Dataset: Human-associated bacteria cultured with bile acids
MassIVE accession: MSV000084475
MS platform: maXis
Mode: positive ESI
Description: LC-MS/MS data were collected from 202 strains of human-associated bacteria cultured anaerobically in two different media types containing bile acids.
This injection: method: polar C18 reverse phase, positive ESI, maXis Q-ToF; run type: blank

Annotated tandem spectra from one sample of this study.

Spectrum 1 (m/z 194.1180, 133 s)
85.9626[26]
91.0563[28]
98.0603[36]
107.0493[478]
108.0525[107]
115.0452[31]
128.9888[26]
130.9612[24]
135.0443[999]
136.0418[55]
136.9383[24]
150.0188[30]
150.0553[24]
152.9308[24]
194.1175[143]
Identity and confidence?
Peaks explained: 135.0443 C8H7O2+, 107.0493 C7H7O+. Ion formula C11H16NO2+; adduct and structure open. Confidence 1.00.
Chance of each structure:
- (4-carboxyphenyl)methyl-trimethylazanium, C[N+](C)(C)Cc1ccc(C(=O)O)cc1 as [M]+ (14%)
- 2-phenyl-2-(trimethylazaniumyl)acetate, C[N+](C)(C)C(C(=O)[O-])c1ccccc1 as [M+H]+ (3%)
- C[N+](C)(C)CC(=O)c1ccc(O)cc1 as [M]+ (in silico) (3%)
- not listed (80%)

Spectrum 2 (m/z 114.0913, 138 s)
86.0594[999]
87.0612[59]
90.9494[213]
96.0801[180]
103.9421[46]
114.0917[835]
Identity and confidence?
Fragment formulas: 96.0801 C6H10N+, 86.0594 C4H8NO+. Ion C6H12NO+, likely [M+H]+ of C6H11NO; structure open. Confidence 0.93.
Chance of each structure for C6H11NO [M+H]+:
- 1-Ethyl-2-pyrrolidinone, CCN1CCCC1=O (32%)
- not listed (68%)

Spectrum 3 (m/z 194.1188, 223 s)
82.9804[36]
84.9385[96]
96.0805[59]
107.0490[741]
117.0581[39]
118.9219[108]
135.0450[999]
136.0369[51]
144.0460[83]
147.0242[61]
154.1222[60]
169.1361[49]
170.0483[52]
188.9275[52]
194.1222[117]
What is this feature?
Fragment formulas: 135.0450 C8H7O2+, 107.0490 C7H7O+, 96.0805 C6H10N+. Ion formula C11H16NO2+; adduct and structure open. Confidence 0.90.

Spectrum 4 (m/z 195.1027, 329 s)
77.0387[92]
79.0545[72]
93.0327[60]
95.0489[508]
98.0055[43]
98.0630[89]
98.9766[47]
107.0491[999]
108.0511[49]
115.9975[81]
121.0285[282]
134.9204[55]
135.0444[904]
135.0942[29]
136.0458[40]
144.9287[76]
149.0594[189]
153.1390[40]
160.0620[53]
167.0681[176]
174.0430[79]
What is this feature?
Assigned ions: 149.0594 C9H9O2+, 135.0444 C8H7O2+, 121.0285 C7H5O2+, 107.0491 C7H7O+, 95.0489 C6H7O+, 77.0387 C6H5+. Ion C11H15O3+, likely [M+H]+ of C11H14O3; structure open. Confidence 0.96.
Chance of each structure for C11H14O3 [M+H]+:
- Ethyl 4-ethoxybenzoate, CCOC(=O)c1ccc(OCC)cc1 (17%)
- 1-(4-ethoxyphenyl)-2-methoxyethanone, CCOc1ccc(C(=O)COC)cc1 (3%)
- not listed (80%)

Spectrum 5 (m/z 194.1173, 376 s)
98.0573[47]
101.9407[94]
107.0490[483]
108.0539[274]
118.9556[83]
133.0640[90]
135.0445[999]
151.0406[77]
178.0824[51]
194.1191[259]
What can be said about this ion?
Assigned ions: 135.0445 C8H7O2+, 107.0490 C7H7O+. Ion formula C11H16NO2+; adduct and structure open. Confidence 1.00.
Chance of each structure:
- (4-carboxyphenyl)methyl-trimethylazanium, C[N+](C)(C)Cc1ccc(C(=O)O)cc1 as [M]+ (14%)
- 2-phenyl-2-(trimethylazaniumyl)acetate, C[N+](C)(C)C(C(=O)[O-])c1ccccc1 as [M+H]+ (3%)
- C[N+](C)(C)CC(=O)c1ccc(O)cc1 as [M]+ (in silico) (3%)
- not listed (80%)

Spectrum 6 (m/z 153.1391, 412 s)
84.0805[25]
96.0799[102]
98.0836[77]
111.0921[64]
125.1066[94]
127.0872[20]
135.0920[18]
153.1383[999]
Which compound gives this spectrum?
Main product ions: 125.1066 C7H13N2+, 111.0921 C6H11N2+, 96.0799 C6H10N+, 84.0805 C5H10N+. Ion formula C9H17N2+; adduct and structure open. Likely class: Azepanes. Confidence 1.00.
